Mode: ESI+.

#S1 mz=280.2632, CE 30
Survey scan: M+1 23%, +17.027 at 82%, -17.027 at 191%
55.0544 118 C4H7+
67.0543 641 C5H7+
69.0699 297 C5H9+
81.0699 999 C6H9+
82.0733 125
83.0855 300 C6H11+
95.0856 968 C7H11+
96.0886 117
97.1011 218 C7H13+
107.0858 131 C8H11+
109.1012 758 C8H13+
110.1047 122
121.1013 158 C9H13+
123.1169 426 C9H15+
133.1014 126 C10H13+
135.1168 131 C10H15+
137.1325 139 C10H17+
147.1166 130 C11H15+
149.1328 110 C11H17+
245.2264 295 C18H29+ loss of H2O + NH3
263.2373 319 C18H31O+ loss of NH3
280.2646 500 C18H34NO+ (precursor)
What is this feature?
The ion is C18H34NO+. Class: Fatty Acyls. Eluted at 5.1 min.

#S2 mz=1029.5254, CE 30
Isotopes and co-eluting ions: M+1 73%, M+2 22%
109.1013 199 C8H13+
111.0442 315 C6H7O2+
129.0548 670 C6H9O3+
135.1169 122 C10H15+
141.0183 392 C6H5O4+
149.1327 142 C11H17+
161.1327 112 C12H17+
175.1483 119 C13H19+
177.1640 155 C13H21+
189.1640 160 C14H21+
203.1798 319 C15H23+
215.0556 115 C9H11O6+
217.1953 213 C16H25+
229.1954 124 C17H25+
233.0659 344 C9H13O7+
405.3528 180 C30H45+
423.3627 999 C30H47O+
424.3660 158
441.3732 755 C30H49O2+
442.3773 130
599.3932 197 C36H55O7+
673.4351 119 C32H65O14+
What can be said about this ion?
3-(4'O-Malonyl)Rha(1-2)Gal(1-2)GluA-Soyasaponenol B( NMR), CC1OC(OC2C(OC3C(OC4CCC5(C)C(CCC6(C)C5CC=C5C7CC(C)(C)CC(O)C7(C)CCC56C)C4(C)CO)OC(C(=O)O)C(O)C3O)OC(CO)C(O)C2O)C(O)C(O)C1OC(=O)CC(=O)O or a close isomer (C51H80O21, [M+H]+). Eluted at 5.1 min.
Ranked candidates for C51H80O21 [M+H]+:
  13% 3-(4'O-Malonyl)Rha(1-2)Gal(1-2)GluA-Soyasaponenol B( NMR), CC1OC(OC2C(OC3C(OC4CCC5(C)C(CCC6(C)C5CC=C5C7CC(C)(C)CC(O)C7(C)CCC56C)C4(C)CO)OC(C(=O)O)C(O)C3O)OC(CO)C(O)C2O)C(O)C(O)C1OC(=O)CC(=O)O
  4% Pisumsaponin I, CC1OC(OC2C(OC3C(OC4CCC5(C)C(CCC6(C)C5CC=C5C7CC(C)(C)CC(OC(=O)CC(=O)O)C7(C)CCC56C)C4(C)CO)OC(C(=O)O)C(O)C3O)OC(CO)C(O)C2O)C(O)C(O)C1O
  83% not listed

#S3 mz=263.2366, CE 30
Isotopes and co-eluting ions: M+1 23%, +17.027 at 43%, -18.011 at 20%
57.0699 103 C4H9+
67.0543 227 C5H7+
69.0700 75 C5H9+
81.0699 380 C6H9+
83.0855 76 C6H11+
93.0698 96 C7H9+
95.0855 410 C7H11+
107.0855 96 C8H11+
109.1012 316 C8H13+
119.0855 83 C9H11+
121.1011 140 C9H13+
123.1169 173 C9H15+
133.1012 124 C10H13+
135.1168 103 C10H15+
147.1169 98 C11H15+
149.1326 99 C11H17+
161.1326 98 C12H17+
163.1482 80 C12H19+
165.1638 73 C12H21+ loss of C6H10O
175.1486 69 C13H19+ loss of C5H12O
245.2265 460 C18H29+ loss of H2O
263.2369 999 C18H31O+ (precursor)
What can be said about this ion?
The ion is C18H31O+. Eluted at 5.1 min.

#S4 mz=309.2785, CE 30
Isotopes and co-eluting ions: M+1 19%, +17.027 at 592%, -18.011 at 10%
55.0542 162
57.0698 123
67.0542 269
69.0700 338
81.0699 476 C6H9+
83.0855 342 C6H11+
93.0699 112 C7H9+
95.0856 391 C7H11+
97.1012 334 C7H13+
107.0854 118 C8H11+
109.1012 265 C8H13+
111.1170 149 C8H15+
121.1016 175 C9H13+
123.1167 168 C9H15+
133.1011 108 C10H13+
135.1169 149 C10H15+
137.1324 106 C10H17+
149.1322 165 C11H17+
163.1482 105 C12H19+
245.2262 388 C18H29+ loss of C2H8O2
263.2368 391 C18H31O+ loss of C2H6O
309.2791 999 C20H37O2+ (precursor)
What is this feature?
C20H36O2, [M+H]+: FA 18:2 ethyl ester or an isomer (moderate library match). Eluted at 5.1 min.

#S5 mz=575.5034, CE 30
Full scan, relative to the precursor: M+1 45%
63.9461 45
67.0543 188 C5H7+
69.0699 120 C5H9+
71.0856 124 C5H11+
79.0542 51 C6H7+
81.0699 281 C6H9+
83.0855 128 C6H11+
85.1012 78 C6H13+
93.0699 60 C7H9+
95.0855 264 C7H11+
97.1011 102 C7H13+
107.0856 51 C8H11+
109.1012 156 C8H13+
121.1011 65 C9H13+
123.1169 84 C9H15+
133.1012 35 C10H13+
135.1169 52 C10H15+
239.2374 35 C16H31O+
263.2372 44 C18H31O+
277.2155 36 C18H29O2+
547.2701 33
575.5046 999 C37H67O4+ (precursor)
Annotation?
The ion is C37H67O4+. Eluted at 5.1 min.

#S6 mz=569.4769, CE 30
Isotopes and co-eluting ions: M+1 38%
67.0544 320 C5H7+
69.0700 243 C5H9+
81.0699 645 C6H9+
83.0855 269 C6H11+
93.0698 299 C7H9+
95.0855 699 C7H11+
97.1010 250 C7H13+
107.0854 251 C8H11+
109.1013 463 C8H13+
119.0854 257 C9H11+
121.1013 463 C9H13+
123.1170 381 C9H15+
133.1010 295 C10H13+
135.1170 359 C10H15+
147.1165 219 C11H15+
161.1325 200 C12H17+
235.2060 236 C16H27O+
253.2182 187
263.2369 387 C18H31O+
497.4376 422
515.4467 999 C34H59O3+ loss of 3 H2O
516.4525 188
Annotation?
Ion C34H65O6+; neutral C34H64O6, RDBE 3; structure open. Eluted at 5.1 min.

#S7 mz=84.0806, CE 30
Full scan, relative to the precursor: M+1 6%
41.0386 34
42.0339 999 C2H4N+ loss of C3H6
43.0543 73 C3H7+ loss of C2H3N
55.0543 27
59.0492 29
84.0808 117 C5H10N+ (precursor)
Identity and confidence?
The ion is C5H10N+. Class: Organonitrogen compounds. Eluted at 5.2 min.

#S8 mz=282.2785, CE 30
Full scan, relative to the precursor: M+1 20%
55.0544 360 C4H7+
57.0699 682 C4H9+
69.0700 933 C5H9+
70.0733 398
71.0856 412 C5H11+
81.0699 420 C6H9+
83.0856 999 C6H11+
84.0889 461
95.0855 452 C7H11+
96.0889 284
97.1012 746 C7H13+
98.1045 525
100.0757 329 C5H10NO+
111.1168 353 C8H15+
112.1202 307
114.0913 356 C6H12NO+
135.1169 271 C10H15+
136.1203 369
150.1359 287
248.2456 898
266.2562 872
267.2597 271
Best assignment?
The ion is C18H36NO+. Eluted at 5.2 min.

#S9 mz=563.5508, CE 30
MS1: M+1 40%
69.0700 79 C5H9+
71.0857 33
81.0699 52 C6H9+
83.0856 95 C6H11+
89.0598 43
95.0857 58 C7H11+
97.1012 90 C7H13+
100.0757 36
109.1012 44 C8H13+
111.1169 43 C8H15+
114.0916 36
121.1011 33
135.1168 55 C10H15+
149.1330 35
247.2420 98 C18H31+
248.2464 39
265.2534 109 C18H33O+
266.2571 43
282.2795 567 C18H36NO+
283.2833 231
309.2791 999 C20H37O2+
310.2827 127
Best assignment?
The ion is C36H71N2O2+. Eluted at 5.2 min.

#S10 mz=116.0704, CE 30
70.0652 999 C4H8N+ pyrrolinium (proline/pyrrolidine immonium)
71.0685 22
116.0706 937 C5H10NO2+ (precursor)
Annotation?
Proline, O=C(O)C1CCCN1; C5H9NO2, [M+H]+. No standard was run. Class: Carboxylic acids and derivatives. Eluted at 5.2 min.
Ranked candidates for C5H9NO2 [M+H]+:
  92% Proline, O=C(O)C1CCCN1
  8% not listed

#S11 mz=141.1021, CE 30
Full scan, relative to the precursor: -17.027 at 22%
58.0652 45 C3H8N+ loss of C4H5NO
84.0444 210 C4H6NO+ loss of C3H7N
124.0757 999 C7H10NO+ loss of NH3
125.0794 54
141.1021 192 C7H13N2O+ (precursor)
What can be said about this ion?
The ion is C7H13N2O+. Eluted at 5.2 min.

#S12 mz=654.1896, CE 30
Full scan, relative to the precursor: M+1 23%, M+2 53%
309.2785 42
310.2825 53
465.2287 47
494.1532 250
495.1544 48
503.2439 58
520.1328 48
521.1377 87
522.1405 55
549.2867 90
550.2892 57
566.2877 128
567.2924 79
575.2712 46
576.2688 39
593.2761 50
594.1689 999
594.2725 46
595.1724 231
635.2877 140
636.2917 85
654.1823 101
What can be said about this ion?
No confident match or formula. Eluted at 5.2 min.

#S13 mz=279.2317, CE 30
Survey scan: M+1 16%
67.0543 679 C5H7+
69.0700 129 C5H9+
81.0699 959 C6H9+
83.0857 110 C6H11+
93.0701 95 C7H9+
95.0856 999 C7H11+
97.1015 71 C7H13+
107.0854 91 C8H11+
109.1014 856 C8H13+
121.1013 100 C9H13+
123.1169 448 C9H15+
133.1017 65 C10H13+
135.1169 85 C10H15+
137.1332 169 C10H17+
147.1172 78 C11H15+
149.1327 85 C11H17+
173.1334 59
187.1492 60
195.1387 66 C12H19O2+ loss of C6H12
243.2108 64 C18H27+ loss of 2 H2O
261.2216 154 C18H29O+ loss of H2O
279.2322 861 C18H31O2+ (precursor)
Which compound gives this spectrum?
The ion is C18H31O2+. Eluted at 5.2 min.

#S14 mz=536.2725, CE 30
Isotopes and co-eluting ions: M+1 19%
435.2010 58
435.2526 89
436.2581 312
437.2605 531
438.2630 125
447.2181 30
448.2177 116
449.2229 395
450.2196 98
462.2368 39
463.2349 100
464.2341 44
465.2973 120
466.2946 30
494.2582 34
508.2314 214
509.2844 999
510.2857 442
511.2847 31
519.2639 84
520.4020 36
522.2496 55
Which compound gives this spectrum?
Unknown. Eluted at 5.2 min.

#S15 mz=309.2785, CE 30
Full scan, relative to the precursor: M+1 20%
55.0543 113 C4H7+
57.0699 125 C4H9+
67.0543 102 C5H7+
69.0699 317 C5H9+
71.0856 85 C5H11+
81.0699 237 C6H9+
83.0856 302 C6H11+
95.0855 249 C7H11+
97.1011 253 C7H13+
109.1011 240 C8H13+
111.1169 86 C8H15+
121.1012 124 C9H13+
123.1168 142 C9H15+
133.1015 81 C10H13+
135.1169 108 C10H15+
147.1170 88 C11H15+
149.1324 92 C11H17+
161.1326 80 C12H17+
163.1481 73 C12H19+
245.2265 326 C18H29+ loss of C2H8O2
263.2372 296 C18H31O+ loss of C2H6O
309.2790 999 C20H37O2+ (precursor)
Best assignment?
The ion is C20H37O2+. Class: Fatty Acyls. Eluted at 5.2 min.

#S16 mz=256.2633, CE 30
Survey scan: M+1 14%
57.0700 26 C4H9+
69.0699 9 C5H9+
71.0856 14 C5H11+
74.0600 14 C3H8NO+
81.0698 6 C6H9+
83.0856 7 C6H11+
85.1013 6 C6H13+
88.0758 56 C4H10NO+
102.0913 36 C5H12NO+
116.1068 10 C6H14NO+
256.2637 999 C16H34NO+ (precursor)
Best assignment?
[M+H]+ of Palmitamide (C16H33NO); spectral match. CCCCCCCCCCCCCCCC(N)=O Branching and double-bond position are not determined by this spectrum. Eluted at 5.2 min.

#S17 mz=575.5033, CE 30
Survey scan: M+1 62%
63.9460 45
67.0543 160 C5H7+
69.0699 107 C5H9+
71.0856 106 C5H11+
79.0542 38 C6H7+
81.0699 251 C6H9+
83.0855 116 C6H11+
85.1012 68 C6H13+
93.0698 51 C7H9+
95.0855 232 C7H11+
97.1011 86 C7H13+
107.0855 40 C8H11+
109.1012 130 C8H13+
111.1169 25 C8H15+
121.1012 47 C9H13+
123.1169 67 C9H15+
133.1013 24 C10H13+
135.1169 40 C10H15+
137.1325 32 C10H17+
239.2371 35 C16H31O+
263.2369 38 C18H31O+
575.5037 999 C37H67O4+ (precursor)
Identity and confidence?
The ion is C37H67O4+. Eluted at 5.2 min.

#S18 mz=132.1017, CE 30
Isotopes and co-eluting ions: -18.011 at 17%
86.0964 999 C5H12N+ loss of CH2O2
87.0996 36
132.1020 129 C6H14NO2+ (precursor)
Annotation?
C6H14NO2+; most likely C6H13NO2 as [M+H]+. No structure assigned. Eluted at 5.3 min.
Ranked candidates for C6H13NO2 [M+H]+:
  40% Leucine, CC(C)CC(N)C(=O)O
  8% Isoleucine, CCC(C)C(N)C(=O)O
  52% not listed

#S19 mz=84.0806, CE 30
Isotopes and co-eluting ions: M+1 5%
41.0386 34
42.0338 999 C2H4N+ loss of C3H6
43.0543 77 C3H7+ loss of C2H3N
55.0543 23
84.0808 89 C5H10N+ (precursor)
What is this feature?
The ion is C5H10N+. Class: Organonitrogen compounds. Eluted at 5.3 min.

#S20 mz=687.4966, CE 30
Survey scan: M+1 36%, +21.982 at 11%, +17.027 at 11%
79.0544 46 C6H7+
81.0699 183 C6H9+
83.0853 105 C6H11+
85.1014 65 C6H13+
89.0597 93
93.0699 56 C7H9+
95.0854 208 C7H11+
97.1012 63 C7H13+
107.0859 45 C8H11+
109.1015 132 C8H13+
113.0001 46 CH6O4P+
116.0702 75
121.1014 60 C9H13+
123.1164 67 C9H15+
133.0861 53
135.1169 45 C10H15+
169.0258 88 C4H10O5P+
313.2737 80 C19H37O3+
331.2616 51
574.4898 136
575.5023 999 C37H67O4+
576.5048 228
Best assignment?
C38H72O8P+; most likely C38H71O8P as [M+H]+. No structure assigned. Class: Glycerophospholipids. Eluted at 5.3 min.
Ranked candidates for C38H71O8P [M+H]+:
  30% CCCCCC=CCC=CCCCCCCCC(=O)OC(COC(=O)CCCCCCCCCCCCCCC)COP(=O)(O)OC
  5% CCCCCC=CCC=CCCCCCCCC(=O)OCC(COP(=O)(O)OC)OC(=O)CCCCCCCCCCCCCCC (in silico)
  65% not listed

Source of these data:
Source: Medicago sativa (alfalfa silage)
Acquired on: Thermo Orbitrap Exploris 120
Method: positive mode
Treatment: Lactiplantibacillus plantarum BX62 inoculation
Material: alfalfa silage
Sample: sample source: BX62 Silage; factor: BX62 inoculation; chromatography: Reversed phase; Phenomenex Kinetex HILIC (50 x 2.1 mm, 2.6 μm)
Data set: Silage-derived flavonoids reprogram rumen microbiota to improve milk fat synthesis via rumen-mammary gland axis
